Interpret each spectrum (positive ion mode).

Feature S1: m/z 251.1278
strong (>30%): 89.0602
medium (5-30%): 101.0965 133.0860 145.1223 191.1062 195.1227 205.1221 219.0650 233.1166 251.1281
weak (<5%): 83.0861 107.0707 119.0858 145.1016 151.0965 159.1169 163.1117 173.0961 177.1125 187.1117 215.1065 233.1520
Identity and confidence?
Composition C14H19O4+; not identified further. tR 5.6 min.
Peaks:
  251.1281 precursor
  233.1166 C14H17O3+ (loss of H2O)
  205.1221 C13H17O2+ (loss of CH2O2)
  191.1062 C12H15O2+ (loss of C2H4O2)
  101.0965 C6H13O+ (loss of C8H6O3)
  83.0861 C6H11+ (loss of C8H8O4)

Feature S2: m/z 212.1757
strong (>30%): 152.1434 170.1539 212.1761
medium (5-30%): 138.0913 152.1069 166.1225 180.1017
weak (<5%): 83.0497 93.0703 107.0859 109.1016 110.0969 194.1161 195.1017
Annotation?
Best ion formula, uncertain: C11H22N3O+. tR 5.5 min.
Peaks:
  212.1761 precursor
  170.1539 C10H20NO+ (loss of CH2N2)
  166.1225 C10H16NO+ (loss of CH6N2)
  152.1434 C10H18N+ (loss of CH4N2O)
  152.1069 C9H14NO+ (loss of C2H8N2)
  138.0913 C8H12NO+ (loss of C3H10N2)

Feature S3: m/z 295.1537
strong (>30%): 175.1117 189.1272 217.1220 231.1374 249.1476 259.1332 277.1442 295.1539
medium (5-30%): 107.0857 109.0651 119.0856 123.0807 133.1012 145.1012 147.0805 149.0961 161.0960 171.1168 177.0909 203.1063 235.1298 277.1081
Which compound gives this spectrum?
Likely formula C16H22O5 ([M+H]+, ion C16H23O5+). tR 5.5 min.
Peaks:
  295.1539 precursor
  277.1442 C16H21O4+ (loss of H2O)
  259.1332 C16H19O3+ (loss of 2 H2O)
  231.1374 C15H19O2+ (loss of CH2O2 + H2O)
  217.1220 C14H17O2+ (loss of C2H6O3)
  203.1063 C13H15O2+ (loss of C3H8O3)
  189.1272 C13H17O+ (loss of C3H6O4)
  177.0909 C11H13O2+ (loss of C5H10O3)
  175.1117 C12H15O+ (loss of C4H8O4)
  171.1168 C13H15+ (loss of C3H8O5)
  161.0960 C11H13O+ (loss of C5H10O4)
  149.0961 C10H13O+ (loss of C6H10O4)
  147.0805 C10H11O+ (loss of C6H12O4)
  145.1012 C11H13+ (loss of C5H10O5)
  123.0807 C8H11O+ (loss of C8H12O4)
  119.0856 C9H11+ (loss of C7H12O5)
  109.0651 C7H9O+ (loss of C9H14O4)
  107.0857 C8H11+ (loss of C8H12O5)

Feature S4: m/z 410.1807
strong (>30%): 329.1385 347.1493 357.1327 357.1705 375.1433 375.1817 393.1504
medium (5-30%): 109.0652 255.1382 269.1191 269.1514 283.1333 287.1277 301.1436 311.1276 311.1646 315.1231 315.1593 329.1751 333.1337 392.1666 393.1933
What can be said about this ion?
Likely formula C20H24O8 ([M+NH4]+, ion C20H28NO8+). tR 5.6 min.
Peaks:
  375.1433 C20H23O7+ (loss of H2O + NH3)
  357.1327 C20H21O6+ (loss of 2 H2O + NH3)
  347.1493 C19H23O6+ (loss of CH5NO2)
  333.1337 C18H21O6+ (loss of C2H7NO2)
  329.1385 C19H21O5+ (loss of CH7NO3)
  315.1593 C19H23O4+ (loss of CH5NO4)
  315.1231 C18H19O5+ (loss of C2H9NO3)
  311.1276 C19H19O4+ (loss of CH9NO4)
  301.1436 C18H21O4+ (loss of C2H7NO4)
  287.1277 C17H19O4+ (loss of C3H9NO4)
  283.1333 C18H19O3+ (loss of C2H9NO5)
  255.1382 C17H19O2+ (loss of C3H9NO6)
  109.0652 C7H9O+

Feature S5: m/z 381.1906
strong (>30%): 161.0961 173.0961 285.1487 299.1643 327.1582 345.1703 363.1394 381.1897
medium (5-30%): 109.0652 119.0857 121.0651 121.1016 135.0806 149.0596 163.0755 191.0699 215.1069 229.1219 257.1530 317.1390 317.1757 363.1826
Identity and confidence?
Likely formula C20H28O7 ([M+H]+, ion C20H29O7+). tR 5.5 min.
Peaks:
  381.1897 precursor
  345.1703 C20H25O5+ (loss of 2 H2O)
  317.1757 C19H25O4+ (loss of CH2O2 + H2O)
  317.1390 C18H21O5+ (loss of C2H8O2)
  299.1643 C19H23O3+ (loss of CH6O4)
  285.1487 C18H21O3+ (loss of C2H8O4)
  257.1530 C17H21O2+ (loss of C3H8O5)
  229.1219 C15H17O2+ (loss of C5H12O5)
  215.1069 C14H15O2+ (loss of C6H14O5)
  191.0699 C11H11O3+ (loss of C9H18O4)
  173.0961 C12H13O+
  163.0755 C10H11O2+
  161.0961 C11H13O+
  149.0596 C9H9O2+
  135.0806 C9H11O+
  121.1016 C9H13+
  121.0651 C8H9O+
  119.0857 C9H11+
  109.0652 C7H9O+

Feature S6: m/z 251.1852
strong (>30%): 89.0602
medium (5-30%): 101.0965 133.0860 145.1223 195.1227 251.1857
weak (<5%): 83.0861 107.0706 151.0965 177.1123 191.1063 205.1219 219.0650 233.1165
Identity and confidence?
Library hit: Tetraethyleneglycol monobutyl ether; C12H26O5; [M+H]+; CCCCOCCOCCOCCOCCO. Isomers are not excluded. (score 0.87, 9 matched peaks). tR 5.6 min.
Peaks:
  251.1857 precursor
  195.1227 C8H19O5+ (piece *OCCOCCOCCOCCO)
  177.1123 C8H17O4+ (piece *CCOCCOCCOCCO)
  151.0965 C6H15O4+ (piece *OCCOCCOCCO)
  145.1223 C8H17O2+ (piece *CCOCCOCCCC)
  107.0706 C4H11O3+ (piece *OCCOCCO)
  101.0965 C6H13O+ (piece *CCOCCCC)
  89.0602 C4H9O2+ (piece *CCOCCO)
  83.0861 C6H11+ (loss of C6H16O5)

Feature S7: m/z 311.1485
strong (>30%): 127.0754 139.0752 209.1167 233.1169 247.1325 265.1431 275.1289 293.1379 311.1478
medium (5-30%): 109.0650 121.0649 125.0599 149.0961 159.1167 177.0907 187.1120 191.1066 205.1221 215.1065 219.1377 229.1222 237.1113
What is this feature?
Likely formula C16H22O6 ([M+H]+, ion C16H23O6+). tR 5.4 min.
Peaks:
  311.1478 precursor
  293.1379 C16H21O5+ (loss of H2O)
  275.1289 C16H19O4+ (loss of 2 H2O)
  265.1431 C15H21O4+ (loss of CH2O2)
  247.1325 C15H19O3+ (loss of CH2O2 + H2O)
  233.1169 C14H17O3+ (loss of C2H6O3)
  229.1222 C15H17O2+ (loss of CH6O4)
  219.1377 C14H19O2+ (loss of C2H4O4)
  215.1065 C14H15O2+ (loss of C2H8O4)
  209.1167 C12H17O3+ (loss of C4H6O3)
  205.1221 C13H17O2+ (loss of C3H6O4)
  191.1066 C12H15O2+ (loss of C4H8O4)
  187.1120 C13H15O+ (loss of C3H8O5)
  177.0907 C11H13O2+ (loss of C5H10O4)
  159.1167 C12H15+ (loss of C4H8O6)
  149.0961 C10H13O+ (loss of C6H10O5)
  139.0752 C8H11O2+ (loss of C8H12O4)
  127.0754 C7H11O2+ (loss of C9H12O4)
  125.0599 C7H9O2+ (loss of C9H14O4)
  121.0649 C8H9O+ (loss of C8H14O5)
  109.0650 C7H9O+

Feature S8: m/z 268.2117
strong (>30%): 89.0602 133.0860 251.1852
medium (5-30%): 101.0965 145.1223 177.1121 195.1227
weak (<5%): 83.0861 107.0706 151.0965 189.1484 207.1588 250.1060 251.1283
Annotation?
Tetraethyleneglycol monobutyl ether, CCCCOCCOCCOCCOCCO; C12H26O5, [M+NH4]+. No standard was run. Class: Organooxygen compounds. tR 5.6 min.
Ranked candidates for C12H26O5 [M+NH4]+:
  Tetraethyleneglycol monobutyl ether, CCCCOCCOCCOCCOCCO: 92%
  not listed: 8%
Peaks:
  251.1852 C12H27O5+ (loss of NH3)
  195.1227 C8H19O5+ (piece *OCCOCCOCCOCCO)
  145.1223 C8H17O2+ (piece *CCOCCOCCCC)
  107.0706 C4H11O3+ (piece *OCCOCCO)
  101.0965 C6H13O+ (piece *CCOCCCC)
  89.0602 C4H9O2+ (piece *CCOCCO)
  83.0861 C6H11+ (loss of C6H19NO5)

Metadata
Source given for the study: environmental samples
Acquired on: Q Exactive
Study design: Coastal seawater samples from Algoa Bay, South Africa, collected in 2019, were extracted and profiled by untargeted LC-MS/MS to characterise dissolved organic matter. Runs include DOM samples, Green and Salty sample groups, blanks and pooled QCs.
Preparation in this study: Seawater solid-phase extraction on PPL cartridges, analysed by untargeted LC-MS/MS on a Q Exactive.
Material: coastal sea water DOM
Extract: PPL solid-phase extraction
Data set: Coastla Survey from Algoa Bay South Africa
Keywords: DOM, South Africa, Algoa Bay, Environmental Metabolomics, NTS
